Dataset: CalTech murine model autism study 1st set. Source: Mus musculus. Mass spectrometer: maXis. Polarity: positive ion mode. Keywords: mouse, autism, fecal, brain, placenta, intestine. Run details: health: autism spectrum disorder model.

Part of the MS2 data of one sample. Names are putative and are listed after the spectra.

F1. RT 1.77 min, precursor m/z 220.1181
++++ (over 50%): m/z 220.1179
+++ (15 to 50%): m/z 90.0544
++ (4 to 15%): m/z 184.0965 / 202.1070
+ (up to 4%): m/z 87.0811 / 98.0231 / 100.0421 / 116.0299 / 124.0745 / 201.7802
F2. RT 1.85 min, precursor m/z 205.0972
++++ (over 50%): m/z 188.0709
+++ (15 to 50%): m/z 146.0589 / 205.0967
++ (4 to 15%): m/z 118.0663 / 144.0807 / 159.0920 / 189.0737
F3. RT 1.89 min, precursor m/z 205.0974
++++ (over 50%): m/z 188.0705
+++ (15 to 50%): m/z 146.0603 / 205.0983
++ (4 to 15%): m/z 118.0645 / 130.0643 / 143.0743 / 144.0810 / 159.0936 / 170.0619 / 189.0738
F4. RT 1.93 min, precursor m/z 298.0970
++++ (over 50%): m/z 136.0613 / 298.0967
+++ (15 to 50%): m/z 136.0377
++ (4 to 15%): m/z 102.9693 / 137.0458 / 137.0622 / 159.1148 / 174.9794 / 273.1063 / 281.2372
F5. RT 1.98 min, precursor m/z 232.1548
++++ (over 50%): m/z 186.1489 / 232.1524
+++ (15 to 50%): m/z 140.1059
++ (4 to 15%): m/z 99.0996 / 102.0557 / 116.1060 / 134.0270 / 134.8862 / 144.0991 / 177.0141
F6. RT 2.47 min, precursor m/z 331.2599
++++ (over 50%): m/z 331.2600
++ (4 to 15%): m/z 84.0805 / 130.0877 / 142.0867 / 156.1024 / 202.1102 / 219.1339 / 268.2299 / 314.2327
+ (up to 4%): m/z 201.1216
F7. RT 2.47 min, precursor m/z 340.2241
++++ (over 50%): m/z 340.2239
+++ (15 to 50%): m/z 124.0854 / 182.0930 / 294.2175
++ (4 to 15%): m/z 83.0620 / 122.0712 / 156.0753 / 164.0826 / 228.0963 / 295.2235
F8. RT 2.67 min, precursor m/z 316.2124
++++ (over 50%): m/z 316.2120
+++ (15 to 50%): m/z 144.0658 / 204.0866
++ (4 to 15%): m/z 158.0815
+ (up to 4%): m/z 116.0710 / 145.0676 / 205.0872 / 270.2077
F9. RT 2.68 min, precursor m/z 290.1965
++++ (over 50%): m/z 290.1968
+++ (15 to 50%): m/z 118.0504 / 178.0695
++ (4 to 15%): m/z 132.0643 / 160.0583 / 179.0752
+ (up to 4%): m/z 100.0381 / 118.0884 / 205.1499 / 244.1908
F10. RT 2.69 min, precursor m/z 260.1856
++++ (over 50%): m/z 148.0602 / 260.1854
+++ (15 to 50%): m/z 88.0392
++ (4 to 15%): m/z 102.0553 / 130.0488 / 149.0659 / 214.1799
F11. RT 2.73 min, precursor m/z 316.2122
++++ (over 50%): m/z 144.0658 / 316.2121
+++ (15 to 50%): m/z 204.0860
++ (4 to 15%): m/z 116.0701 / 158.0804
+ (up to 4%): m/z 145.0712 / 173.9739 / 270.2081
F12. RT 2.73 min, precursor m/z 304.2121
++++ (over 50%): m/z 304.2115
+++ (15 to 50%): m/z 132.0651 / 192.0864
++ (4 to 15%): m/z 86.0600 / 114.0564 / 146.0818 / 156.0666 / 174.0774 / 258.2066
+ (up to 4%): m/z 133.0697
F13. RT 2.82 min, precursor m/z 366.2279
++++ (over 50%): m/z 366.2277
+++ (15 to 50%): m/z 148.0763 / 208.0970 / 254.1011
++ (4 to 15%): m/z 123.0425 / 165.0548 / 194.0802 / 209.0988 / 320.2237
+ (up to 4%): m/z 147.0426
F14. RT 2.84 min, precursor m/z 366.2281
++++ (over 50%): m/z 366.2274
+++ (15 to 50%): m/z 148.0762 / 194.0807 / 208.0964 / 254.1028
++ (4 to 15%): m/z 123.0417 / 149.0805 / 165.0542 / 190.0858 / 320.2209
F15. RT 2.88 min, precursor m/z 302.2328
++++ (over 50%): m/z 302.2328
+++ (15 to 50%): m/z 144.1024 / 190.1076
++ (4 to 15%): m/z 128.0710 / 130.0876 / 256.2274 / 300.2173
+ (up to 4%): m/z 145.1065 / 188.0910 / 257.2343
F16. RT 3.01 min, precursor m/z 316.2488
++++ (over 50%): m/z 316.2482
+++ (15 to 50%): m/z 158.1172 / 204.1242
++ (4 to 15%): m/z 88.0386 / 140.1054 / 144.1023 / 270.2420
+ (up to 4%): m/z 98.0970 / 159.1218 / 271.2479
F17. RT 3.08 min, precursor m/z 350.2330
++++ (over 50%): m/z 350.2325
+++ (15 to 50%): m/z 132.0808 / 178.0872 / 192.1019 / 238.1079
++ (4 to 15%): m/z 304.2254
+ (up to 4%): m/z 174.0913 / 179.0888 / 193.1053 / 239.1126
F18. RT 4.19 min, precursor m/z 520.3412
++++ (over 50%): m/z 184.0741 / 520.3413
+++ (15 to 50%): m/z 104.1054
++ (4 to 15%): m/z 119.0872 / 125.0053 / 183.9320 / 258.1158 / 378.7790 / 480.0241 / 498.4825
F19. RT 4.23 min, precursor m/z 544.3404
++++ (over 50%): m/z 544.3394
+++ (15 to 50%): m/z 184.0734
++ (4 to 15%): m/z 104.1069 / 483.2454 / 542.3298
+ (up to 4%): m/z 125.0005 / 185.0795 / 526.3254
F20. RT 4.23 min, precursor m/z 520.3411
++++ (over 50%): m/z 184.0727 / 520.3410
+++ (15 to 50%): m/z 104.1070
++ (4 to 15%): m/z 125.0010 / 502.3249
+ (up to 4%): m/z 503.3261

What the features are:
F1 (220.1181): C9H17NO5, [M+H]+: pantothenic acid or an isomer (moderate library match). CC(C)(CO)C(O)C(=O)NCCC(=O)O. (Organic oxygen compounds > Organooxygen compounds).
Annotated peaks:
  220.1179 = C9H18NO5+ precursor
  202.1070 = C9H16NO4+
  184.0965 = C9H14NO3+
  124.0745 = C7H10NO+
  98.0231 = C4H4NO2+
  90.0544 = C3H8NO2+
  87.0811 = C5H11O+
F2 (205.0972): Tryptophan, C11H12N2O2, [M+H]+, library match (level 2). SMILES OC(=O)C(N)Cc1c[nH]c2ccccc12 Alternative with the same formula: O=C(O)CNCc1c[nH]c2ccccc12. Class: Indoles and derivatives.
Annotated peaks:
  205.0967 = C11H13N2O2+ precursor
  188.0709 = C11H10NO2+
  159.0920 = C10H11N2+
  146.0589 = C9H8NO+
  144.0807 = C10H10N+
F3 (205.0974): [M+H]+, C11H12N2O2, NC(Cc1c[nH]c2ccccc12)C(=O)O, Tryptophan [level 2] Ambiguous: O=C(O)CNCc1c[nH]c2ccccc12 fits too. Compound class: Organoheterocyclic compounds / Indoles and derivatives.
Annotated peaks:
  205.0983 = C11H13N2O2+ precursor
  188.0705 = C11H10NO2+
  146.0603 = C9H8NO+
  144.0810 = C10H10N+
  118.0645 = C8H8N+
F4 (298.0970): C11H16N5O3S+; most likely C11H15N5O3S as [M+H]+. No structure assigned.
Chance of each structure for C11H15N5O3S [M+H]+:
  CSC1C(CO)OC(n2cnc3c(N)ncnc32)C1O 0.08
  2-(6-aminopurin-9-yl)-5-(1-sulfanylethyl)oxolane-3,4-diol, CC(S)C1OC(n2cnc3c(N)ncnc32)C(O)C1O 0.07
  CSC1C(O)C(CO)OC1n1cnc2c(N)ncnc21 0.06
  COC1C(S)C(CO)OC1n1cnc2c(N)ncnc21 0.06
  CS(=O)CC1CC(O)C(n2cnc3c(N)ncnc32)O1 (in silico) 0.04
  none of these 0.69
Annotated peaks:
  298.0967 = C11H16N5O3S+ precursor
  137.0458 = C5H5N4O+
  136.0613 = C5H6N5+
F5 (232.1548): Composition C11H22NO4+; not identified further. Class: Carboxylic acids and derivatives.
Annotated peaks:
  232.1524 = C11H22NO4+ precursor
  186.1489 = C10H20NO2+
  140.1059 = C8H14NO+
  116.1060 = C6H14NO+
  102.0557 = C4H8NO2+
F6 (331.2599): C17H35N2O4+; most likely C17H34N2O4 as [M+H]+. No structure assigned. Class: Carboxylic acids and derivatives.
Annotated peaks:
  331.2600 = C17H35N2O4+ precursor
  314.2327 = C17H32NO4+
  219.1339 = C9H19N2O4+
  201.1216 = C9H17N2O3+
  156.1024 = C8H14NO2+
  142.0867 = C7H12NO2+
  84.0805 = C5H10N+
F7 (340.2241): C17H30N3O4+; most likely C17H29N3O4 as [M+H]+. No structure assigned. Class: Carboxylic acids and derivatives.
Chance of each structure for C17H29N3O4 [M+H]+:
  CCCCCCCCOC(=O)CCNC(Cc1cnc[nH]1)C(=O)O (in silico) 0.20
  none of these 0.80
Annotated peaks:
  340.2239 = C17H30N3O4+ precursor
  294.2175 = C16H28N3O2+
  228.0963 = C9H14N3O4+
  164.0826 = C10H12O2+•
  156.0753 = C6H10N3O2+
  124.0854 = C6H10N3+
  122.0712 = C6H8N3+
F8 (316.2124): C16H30NO5+; most likely C16H29NO5 as [M+H]+. No structure assigned. Class: Carboxylic acids and derivatives.
Annotated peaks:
  316.2120 = C16H30NO5+ precursor
  204.0866 = C8H14NO5+
  158.0815 = C7H12NO3+
  144.0658 = C6H10NO3+
  116.0710 = C5H10NO2+
F9 (290.1965): C14H28NO5+; most likely C14H27NO5 as [M+H]+. No structure assigned. Class: Carboxylic acids and derivatives.
Annotated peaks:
  290.1968 = C14H28NO5+ precursor
  244.1908 = C13H26NO3+
  178.0695 = C6H12NO5+
  132.0643 = C5H10NO3+
  118.0504 = C4H8NO3+
  100.0381 = C4H6NO2+
F10 (260.1856): Composition C13H26NO4+; not identified further. Class: Carboxylic acids and derivatives.
Annotated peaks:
  260.1854 = C13H26NO4+ precursor
  214.1799 = C12H24NO2+
  148.0602 = C5H10NO4+
  130.0488 = C5H8NO3+
  102.0553 = C4H8NO2+
  88.0392 = C3H6NO2+
F11 (316.2122): C16H30NO5+; most likely C16H29NO5 as [M+H]+. No structure assigned. Class: Carboxylic acids and derivatives.
Annotated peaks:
  316.2121 = C16H30NO5+ precursor
  204.0860 = C8H14NO5+
  158.0804 = C7H12NO3+
  144.0658 = C6H10NO3+
  116.0701 = C5H10NO2+
F12 (304.2121): C15H30NO5+; most likely C15H29NO5 as [M+H]+. No structure assigned. Class: Carboxylic acids and derivatives.
Annotated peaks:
  304.2115 = C15H30NO5+ precursor
  258.2066 = C14H28NO3+
  192.0864 = C7H14NO5+
  146.0818 = C6H12NO3+
  132.0651 = C5H10NO3+
  86.0600 = C4H8NO+
F13 (366.2279): C20H32NO5+; most likely C20H31NO5 as [M+H]+. No structure assigned. Class: Carboxylic acids and derivatives.
Annotated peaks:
  366.2277 = C20H32NO5+ precursor
  254.1011 = C12H16NO5+
  208.0970 = C11H14NO3+
  194.0802 = C10H12NO3+
  165.0548 = C9H9O3+
  148.0763 = C9H10NO+
  147.0426 = C9H7O2+
  123.0425 = C7H7O2+
F14 (366.2281): C20H32NO5+; most likely C20H31NO5 as [M+H]+. No structure assigned. Class: Carboxylic acids and derivatives.
Annotated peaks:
  366.2274 = C20H32NO5+ precursor
  320.2209 = C19H30NO3+
  254.1028 = C12H16NO5+
  208.0964 = C11H14NO3+
  194.0807 = C10H12NO3+
  190.0858 = C11H12NO2+
  165.0542 = C9H9O3+
  148.0762 = C9H10NO+
F15 (302.2328): Composition C16H32NO4+; not identified further. Class: Carboxylic acids and derivatives.
Annotated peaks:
  302.2328 = C16H32NO4+ precursor
  256.2274 = C15H30NO2+
  190.1076 = C8H16NO4+
  188.0910 = C8H14NO4+
  144.1024 = C7H14NO2+
  128.0710 = C6H10NO2+
F16 (316.2488): Composition C17H34NO4+; not identified further. Class: Carboxylic acids and derivatives.
Annotated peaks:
  316.2482 = C17H34NO4+ precursor
  270.2420 = C16H32NO2+
  158.1172 = C8H16NO2+
  144.1023 = C7H14NO2+
  140.1054 = C8H14NO+
  98.0970 = C6H12N+
  88.0386 = C3H6NO2+
F17 (350.2330): C20H32NO4+; most likely C20H31NO4 as [M+H]+. No structure assigned. Class: Carboxylic acids and derivatives.
Chance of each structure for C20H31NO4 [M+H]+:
  CCCCC(CC)COC(=O)CCNC(Cc1ccccc1)C(=O)O (in silico) 0.16
  none of these 0.84
Annotated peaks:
  350.2325 = C20H32NO4+ precursor
  304.2254 = C19H30NO2+
  238.1079 = C12H16NO4+
  192.1019 = C11H14NO2+
  174.0913 = C11H12NO+
  132.0808 = C9H10N+
F18 (520.3412): Level 3: LPC 18:2 | C26H50NO7P | [M+H]+.
Annotated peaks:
  520.3413 = C26H51NO7P+ precursor
  184.0741 = C12H10NO+
F19 (544.3404): lysophosphatidylcholine; LPC 20:4; C28H50NO7P; [M+H]+.
Annotated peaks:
  544.3394 = C28H51NO7P+ precursor
  526.3254 = C28H49NO6P+
  184.0734 = C5H15NO4P+
  125.0005 = C2H6O4P+
  104.1069 = C5H14NO+
F20 (520.3411): lysophosphatidylcholine; LPC 18:2; C26H50NO7P; [M+H]+. The chain is known only by its carbons and double bonds.
Annotated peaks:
  520.3410 = C26H51NO7P+ precursor
  502.3249 = C26H49NO6P+
  184.0727 = C5H15NO4P+
  104.1070 = C5H14NO+
